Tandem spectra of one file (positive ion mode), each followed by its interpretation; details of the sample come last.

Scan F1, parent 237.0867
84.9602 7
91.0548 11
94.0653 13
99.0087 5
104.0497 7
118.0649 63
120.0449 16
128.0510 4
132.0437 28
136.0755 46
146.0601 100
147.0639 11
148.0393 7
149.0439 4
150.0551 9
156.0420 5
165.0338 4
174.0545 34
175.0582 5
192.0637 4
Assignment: Tentative: Formylkynurenine (C11H12N2O4, [M+H]+), NC(CC(=O)c1ccccc1NC=O)C(=O)O, or a close isomer. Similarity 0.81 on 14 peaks. Retention time: 0.6 min.
Peak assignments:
  m/z 91.0548 C7H7+ (C4H6N2O4 lost)
  m/z 94.0653 C6H8N+ (C5H5NO4 lost)
  m/z 99.0087 C4H3O3+ (C7H10N2O lost)
  m/z 104.0497 C7H6N+ (C4H7NO4 lost)
  m/z 118.0649 C8H8N+ (C3H5NO4 lost)
  m/z 120.0449 C7H6NO+ (C4H7NO3 lost)
  m/z 132.0437 C8H6NO+ (C3H7NO3 lost)
  m/z 136.0755 C8H10NO+ (C3H3NO3 lost)
  m/z 146.0601 C9H8NO+ (C2H5NO3 lost)
  m/z 148.0393 C8H6NO2+ (C3H7NO2 lost)
  m/z 150.0551 C8H8NO2+ (C3H5NO2 lost)
  m/z 174.0545 C10H8NO2+ (CH5NO2 lost)

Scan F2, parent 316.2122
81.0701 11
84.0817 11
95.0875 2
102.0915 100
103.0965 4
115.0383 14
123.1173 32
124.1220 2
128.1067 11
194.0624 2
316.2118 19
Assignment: C16H30NO5+; most likely C16H29NO5 as [M+H]+. No structure assigned. Retention time: 3.0 min.
Chance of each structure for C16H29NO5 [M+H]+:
  COC(=O)CCC(=O)OCCN1C(C)(C)CC(O)CC1(C)C: 11%
  CC1(C)CC(OC(=O)CCCC(=O)O)CC(C)(C)N1CCO (in silico): 3%
  COC(=O)CCC(=O)OC1CC(C)(C)N(CCO)C(C)(C)C1 (in silico): 3%
  something else: 83%
Peak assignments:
  m/z 81.0701 C6H9+
  m/z 84.0817 C5H10N+
  m/z 102.0915 C5H12NO+
  m/z 115.0383 C5H7O3+
  m/z 123.1173 C9H15+ (C7H15NO5 lost)
  m/z 128.1067 C7H14NO+ (C9H16O4 lost)
  m/z 316.2118 C16H30NO5+ (precursor)

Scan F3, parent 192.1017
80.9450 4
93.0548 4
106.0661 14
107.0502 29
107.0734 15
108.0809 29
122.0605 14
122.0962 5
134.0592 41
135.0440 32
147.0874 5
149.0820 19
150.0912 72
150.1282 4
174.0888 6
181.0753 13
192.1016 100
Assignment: The ion is C11H14NO2+. Class: Pyridines and derivatives. Retention time: 3.1 min.
Peak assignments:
  m/z 106.0661 C7H8N+ (C4H6O2 lost)
  m/z 107.0502 C7H7O+ (C4H7NO lost)
  m/z 107.0734 C7H9N+•
  m/z 108.0809 C7H10N+ (C4H4O2 lost)
  m/z 122.0605 C7H8NO+ (C4H6O lost)
  m/z 122.0962 C8H12N+ (C3H2O2 lost)
  m/z 134.0592 C8H8NO+ (C3H6O lost)
  m/z 135.0440 C8H7O2+ (C3H7N lost)
  m/z 150.0912 C9H12NO+ (C2H2O lost)
  m/z 192.1016 C11H14NO2+ (precursor)

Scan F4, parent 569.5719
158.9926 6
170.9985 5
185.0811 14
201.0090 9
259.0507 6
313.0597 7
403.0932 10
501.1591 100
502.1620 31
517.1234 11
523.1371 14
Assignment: No annotation. Retention time: 3.1 min.

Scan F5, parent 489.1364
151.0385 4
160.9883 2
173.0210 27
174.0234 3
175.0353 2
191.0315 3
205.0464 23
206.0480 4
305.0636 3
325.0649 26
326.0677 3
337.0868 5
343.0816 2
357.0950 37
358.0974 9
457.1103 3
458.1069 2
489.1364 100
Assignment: C22H26NaO11+; most likely C22H26O11 as [M+Na]+. No structure assigned. Retention time: 3.3 min.
Peak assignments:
  m/z 151.0385 C8H7O3+
  m/z 173.0210 C8H6NaO3+
  m/z 175.0353 C8H8NaO3+
  m/z 191.0315 C8H8NaO4+
  m/z 205.0464 C9H10NaO4+
  m/z 357.0950 C17H18NaO7+ (C5H8O4 lost)
  m/z 457.1103 C21H22NaO10+ (CH4O lost)
  m/z 489.1364 C22H26NaO11+ (precursor)

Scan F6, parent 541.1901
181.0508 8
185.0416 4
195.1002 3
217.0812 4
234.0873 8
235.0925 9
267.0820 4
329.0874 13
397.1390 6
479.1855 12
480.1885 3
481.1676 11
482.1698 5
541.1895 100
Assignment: C23H34NaO13+; most likely C23H34O13 as [M+Na]+. No structure assigned. Class: Saccharolipids. Retention time: 3.7 min.
Peak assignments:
  m/z 181.0508 C9H9O4+
  m/z 185.0416 C6H10NaO5+
  m/z 235.0925 C11H16NaO4+
  m/z 329.0874 C14H17O9+
  m/z 479.1855 C22H32NaO10+ (CH2O3 lost)
  m/z 481.1676 C21H30NaO11+ (C2H4O2 lost)
  m/z 541.1895 C23H34NaO13+ (precursor)

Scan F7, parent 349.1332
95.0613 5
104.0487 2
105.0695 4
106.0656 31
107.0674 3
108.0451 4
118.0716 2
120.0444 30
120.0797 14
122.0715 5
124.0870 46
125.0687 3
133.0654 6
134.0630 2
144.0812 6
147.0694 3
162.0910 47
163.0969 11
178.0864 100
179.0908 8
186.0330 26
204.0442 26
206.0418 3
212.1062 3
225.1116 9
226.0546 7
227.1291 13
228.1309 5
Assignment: C16H21N4O3S+; most likely C16H20N4O3S as [M+H]+. No structure assigned. Retention time: 4.4 min.
Chance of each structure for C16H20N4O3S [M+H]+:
  CC(=O)CCNc1ccc(S(=O)(=O)Nc2nc(C)cc(C)n2)cc1 (in silico): 10%
  something else: 90%
Peak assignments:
  m/z 95.0613 C5H7N2+
  m/z 106.0656 C7H8N+
  m/z 120.0444 C7H6NO+
  m/z 120.0797 C8H10N+
  m/z 122.0715 C6H8N3+
  m/z 124.0870 C6H10N3+
  m/z 133.0654 C9H9O+
  m/z 144.0812 C10H10N+
  m/z 162.0910 C10H12NO+ (C6H9N3O2S lost)
  m/z 178.0864 C10H12NO2+ (C6H9N3OS lost)
  m/z 226.0546 C10H12NO3S+ (C6H9N3 lost)
  m/z 227.1291 C13H15N4+ (C3H6O3S lost)

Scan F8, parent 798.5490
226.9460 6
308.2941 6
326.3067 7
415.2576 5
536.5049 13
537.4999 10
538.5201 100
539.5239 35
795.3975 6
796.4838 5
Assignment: C40H81NO12P+; most likely C40H80NO12P as [M+H]+. No structure assigned. Retention time: 6.6 min.
Peak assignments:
  m/z 308.2941 C20H38NO+
  m/z 326.3067 C20H40NO2+
  m/z 536.5049 C34H66NO3+
  m/z 537.4999 C38H65O+
  m/z 538.5201 C34H68NO3+

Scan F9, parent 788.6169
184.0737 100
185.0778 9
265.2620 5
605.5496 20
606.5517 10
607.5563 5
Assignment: [M+H]+ of PC 36:1, C44H86NO8P (rule-based lipid annotation). Only the total of carbons and double bonds is known. Retention time: 6.8 min.
Peak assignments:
  m/z 184.0737 C5H15NO4P+
  m/z 605.5496 C39H73O4+ (C5H14NO4P lost)

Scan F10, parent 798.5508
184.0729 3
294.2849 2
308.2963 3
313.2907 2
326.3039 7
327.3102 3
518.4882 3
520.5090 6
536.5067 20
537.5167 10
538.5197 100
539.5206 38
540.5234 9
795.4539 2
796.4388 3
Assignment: C40H81NO12P+; most likely C40H80NO12P as [M+H]+. No structure assigned. Class: Sphingolipids. Retention time: 7.2 min.
Peak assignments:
  m/z 326.3039 C20H40NO2+
  m/z 520.5090 C34H66NO2+
  m/z 536.5067 C34H66NO3+
  m/z 538.5197 C34H68NO3+

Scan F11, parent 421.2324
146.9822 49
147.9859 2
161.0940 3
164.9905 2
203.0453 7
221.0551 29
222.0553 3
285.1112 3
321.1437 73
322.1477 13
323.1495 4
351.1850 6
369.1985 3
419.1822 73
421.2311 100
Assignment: C18H39NaO7P+; most likely C18H39O7P as [M+Na]+. No structure assigned. Class: Organic phosphoric acids and derivatives. Retention time: 7.3 min.
Chance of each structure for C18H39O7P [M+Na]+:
  Tri(butoxyethyl)phosphate, CCCCOCCOP(=O)(OCCOCCCC)OCCOCCCC: 16%
  something else: 84%
Peak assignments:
  m/z 146.9822 C2H5NaO4P+
  m/z 221.0551 C6H15NaO5P+
  m/z 321.1437 C12H27NaO6P+ (C6H12O lost)
  m/z 421.2311 C18H39NaO7P+ (precursor)

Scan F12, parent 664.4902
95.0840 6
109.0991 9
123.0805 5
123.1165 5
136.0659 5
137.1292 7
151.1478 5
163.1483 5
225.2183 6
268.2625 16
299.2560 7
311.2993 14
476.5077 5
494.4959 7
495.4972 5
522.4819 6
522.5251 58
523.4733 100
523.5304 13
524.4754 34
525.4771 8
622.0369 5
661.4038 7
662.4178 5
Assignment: Level 3: PE 30:0 | C35H70NO8P | [M+H]+. Retention time: 8.0 min.
Peak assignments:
  m/z 123.0805 C8H11O+
  m/z 123.1165 C9H15+
  m/z 151.1478 C11H19+
  m/z 163.1483 C12H19+
  m/z 268.2625 C17H34NO+
  m/z 299.2560 C18H35O3+
  m/z 494.4959 C32H64NO2+ (C3H7O6P lost)
  m/z 522.5251 C34H68NO2+ (CH3O6P lost)
  m/z 523.4733 C33H63O4+ (C2H8NO4P lost)

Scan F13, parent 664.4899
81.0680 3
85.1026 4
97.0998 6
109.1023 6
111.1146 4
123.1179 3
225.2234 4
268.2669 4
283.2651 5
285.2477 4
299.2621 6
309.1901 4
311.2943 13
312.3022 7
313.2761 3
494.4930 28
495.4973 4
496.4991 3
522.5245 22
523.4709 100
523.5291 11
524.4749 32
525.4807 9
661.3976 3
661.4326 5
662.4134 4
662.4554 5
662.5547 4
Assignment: PE 30:0, C35H70NO8P, [M+H]+; phosphatidylethanolamine by its class-specific fragments. Retention time: 8.8 min.
Peak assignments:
  m/z 109.1023 C8H13+
  m/z 283.2651 C18H35O2+
  m/z 311.2943 C20H39O2+
  m/z 494.4930 C32H64NO2+ (C3H7O6P lost)
  m/z 522.5245 C34H68NO2+ (CH3O6P lost)
  m/z 523.4709 C33H63O4+ (C2H8NO4P lost)

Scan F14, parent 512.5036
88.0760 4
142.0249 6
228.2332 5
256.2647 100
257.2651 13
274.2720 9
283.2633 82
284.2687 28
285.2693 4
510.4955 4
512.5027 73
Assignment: The ion is C32H66NO3+. Retention time: 9.2 min.
Peak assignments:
  m/z 88.0760 C4H10NO+
  m/z 228.2332 C14H30NO+
  m/z 256.2647 C16H34NO+
  m/z 283.2633 C18H35O2+

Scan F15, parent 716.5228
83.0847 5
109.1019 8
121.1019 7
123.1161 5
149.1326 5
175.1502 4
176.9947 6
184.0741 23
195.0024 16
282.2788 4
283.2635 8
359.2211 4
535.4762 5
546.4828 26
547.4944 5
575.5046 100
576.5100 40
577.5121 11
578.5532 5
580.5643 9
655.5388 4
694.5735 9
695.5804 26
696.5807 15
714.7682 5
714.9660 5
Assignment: The ion is C39H75NO8P+. Retention time: 9.2 min.
Peak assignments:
  m/z 83.0847 C6H11+
  m/z 109.1019 C8H13+
  m/z 121.1019 C9H13+
  m/z 123.1161 C9H15+
  m/z 149.1326 C11H17+
  m/z 176.9947 C5H6O5P+
  m/z 184.0741 C5H15NO4P+
  m/z 282.2788 C18H36NO+
  m/z 283.2635 C18H35O2+
  m/z 575.5046 C37H67O4+ (C2H8NO4P lost)
  m/z 578.5532 C37H72NO3+ (C2H3O5P lost)
  m/z 580.5643 C37H74NO3+ (C2HO5P lost)

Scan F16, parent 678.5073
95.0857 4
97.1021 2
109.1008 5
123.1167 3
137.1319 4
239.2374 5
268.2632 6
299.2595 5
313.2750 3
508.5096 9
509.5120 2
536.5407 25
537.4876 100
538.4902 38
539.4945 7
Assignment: [M+H]+ of PE 31:0, C36H72NO8P (rule-based lipid annotation). Retention time: 9.2 min.
Peak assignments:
  m/z 95.0857 C7H11+
  m/z 109.1008 C8H13+
  m/z 239.2374 C16H31O+
  m/z 268.2632 C17H34NO+
  m/z 299.2595 C18H35O3+
  m/z 508.5096 C33H66NO2+ (C3H7O6P lost)
  m/z 536.5407 C35H70NO2+ (CH3O6P lost)
  m/z 537.4876 C34H65O4+ (C2H8NO4P lost)

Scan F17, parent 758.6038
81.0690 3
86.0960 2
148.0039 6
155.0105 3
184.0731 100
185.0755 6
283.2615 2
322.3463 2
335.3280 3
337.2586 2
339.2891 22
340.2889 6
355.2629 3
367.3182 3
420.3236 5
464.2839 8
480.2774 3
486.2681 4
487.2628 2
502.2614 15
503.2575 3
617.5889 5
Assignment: The ion is C43H85NO7P+. Retention time: 9.2 min.
Peak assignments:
  m/z 184.0731 C5H15NO4P+
  m/z 339.2891 C21H39O3+
  m/z 420.3236 C22H47NO4P+
  m/z 617.5889 C41H77O3+ (C2H8NO4P lost)

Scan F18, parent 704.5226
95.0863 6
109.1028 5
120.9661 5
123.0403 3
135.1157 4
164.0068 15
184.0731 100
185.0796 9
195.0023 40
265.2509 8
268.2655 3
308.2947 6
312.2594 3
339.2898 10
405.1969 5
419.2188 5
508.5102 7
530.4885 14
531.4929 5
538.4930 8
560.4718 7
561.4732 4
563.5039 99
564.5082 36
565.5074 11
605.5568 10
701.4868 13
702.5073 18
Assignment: Precursor ion composition C38H75NO8P+; no structure assigned. Retention time: 9.6 min.
Peak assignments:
  m/z 95.0863 C7H11+
  m/z 184.0731 C5H15NO4P+
  m/z 185.0796 C9H13O4+
  m/z 265.2509 C18H33O+
  m/z 308.2947 C20H38NO+
  m/z 339.2898 C21H39O3+
  m/z 419.2188 C20H36O7P+
  m/z 508.5102 C33H66NO2+ (C5H9O6P lost)
  m/z 563.5039 C36H67O4+ (C2H8NO4P lost)

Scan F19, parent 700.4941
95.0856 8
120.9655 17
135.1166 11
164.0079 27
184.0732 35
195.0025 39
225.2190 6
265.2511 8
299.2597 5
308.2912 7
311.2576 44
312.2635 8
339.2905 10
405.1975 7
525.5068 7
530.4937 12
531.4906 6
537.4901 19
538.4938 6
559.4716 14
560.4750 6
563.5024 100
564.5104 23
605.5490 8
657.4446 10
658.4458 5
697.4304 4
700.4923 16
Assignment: The ion is C36H72NNaO8P+. Class: Glycerophospholipids. This ion alone may not settle the call. Retention time: 9.7 min.
Peak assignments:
  m/z 95.0856 C7H11+
  m/z 135.1166 C10H15+
  m/z 164.0079 C2H8NNaO4P+
  m/z 195.0025 C3H9NaO6P+
  m/z 299.2597 C18H35O3+
  m/z 308.2912 C18H39NNaO+
  m/z 339.2905 C21H39O3+
  m/z 531.4906 C32H68O3P+ (C4H4NNaO5 lost)
  m/z 559.4716 C34H64NaO4+ (C2H8NO4P lost)
  m/z 563.5024 C34H68NaO4+ (C2H4NO4P lost)
  m/z 564.5104 C32H71NO4P+ (C4HNaO4 lost)
  m/z 657.4446 C34H67NaO8P+ (C2H5N lost)
  m/z 700.4923 C36H72NNaO8P+ (precursor)

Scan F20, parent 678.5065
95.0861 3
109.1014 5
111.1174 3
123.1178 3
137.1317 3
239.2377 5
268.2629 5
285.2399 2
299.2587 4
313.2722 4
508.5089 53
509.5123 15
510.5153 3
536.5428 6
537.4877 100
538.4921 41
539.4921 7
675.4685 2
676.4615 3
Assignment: Level 3: PE 31:0 | C36H72NO8P | [M+H]+. Only the total of carbons and double bonds is known. Retention time: 9.7 min.
Peak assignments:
  m/z 109.1014 C8H13+
  m/z 239.2377 C16H31O+
  m/z 268.2629 C17H34NO+
  m/z 299.2587 C18H35O3+
  m/z 313.2722 C19H37O3+
  m/z 508.5089 C33H66NO2+ (C3H7O6P lost)
  m/z 536.5428 C35H70NO2+ (CH3O6P lost)
  m/z 537.4877 C34H65O4+ (C2H8NO4P lost)

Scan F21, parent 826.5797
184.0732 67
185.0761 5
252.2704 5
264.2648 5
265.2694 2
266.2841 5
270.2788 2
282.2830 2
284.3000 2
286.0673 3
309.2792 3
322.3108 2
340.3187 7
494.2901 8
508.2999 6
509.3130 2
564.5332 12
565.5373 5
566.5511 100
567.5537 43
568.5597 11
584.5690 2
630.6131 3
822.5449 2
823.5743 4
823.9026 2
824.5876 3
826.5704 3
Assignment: C42H85NO12P+; most likely C42H84NO12P as [M+H]+. No structure assigned. Class: Sphingolipids. Retention time: 9.8 min.
Peak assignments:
  m/z 184.0732 C5H15NO4P+
  m/z 252.2704 C17H34N+
  m/z 266.2841 C18H36N+
  m/z 340.3187 C21H42NO2+
  m/z 494.2901 C23H45NO8P+
  m/z 508.2999 C24H47NO8P+
  m/z 564.5332 C36H70NO3+
  m/z 566.5511 C36H72NO3+

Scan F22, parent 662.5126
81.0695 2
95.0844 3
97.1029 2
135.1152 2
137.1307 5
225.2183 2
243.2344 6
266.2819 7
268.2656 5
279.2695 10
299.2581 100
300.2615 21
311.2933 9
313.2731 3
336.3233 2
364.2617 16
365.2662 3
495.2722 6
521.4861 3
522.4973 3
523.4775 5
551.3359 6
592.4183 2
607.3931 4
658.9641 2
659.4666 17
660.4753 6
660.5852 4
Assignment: C36H73NO7P+; most likely C36H72NO7P as [M+H]+. No structure assigned. Class: Glycerophospholipids. Retention time: 9.9 min.
Peak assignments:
  m/z 268.2656 C17H34NO+
  m/z 279.2695 C19H35O+
  m/z 299.2581 C18H35O3+
  m/z 311.2933 C20H39O2+

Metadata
Organism or sample type: Homo sapiens
Mass spectrometer: maXis
Study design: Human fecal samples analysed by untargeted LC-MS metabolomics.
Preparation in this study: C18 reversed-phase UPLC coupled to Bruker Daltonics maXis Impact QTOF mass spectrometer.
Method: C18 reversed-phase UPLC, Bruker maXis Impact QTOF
Material: feces
Project: ONR - Human- QTOF
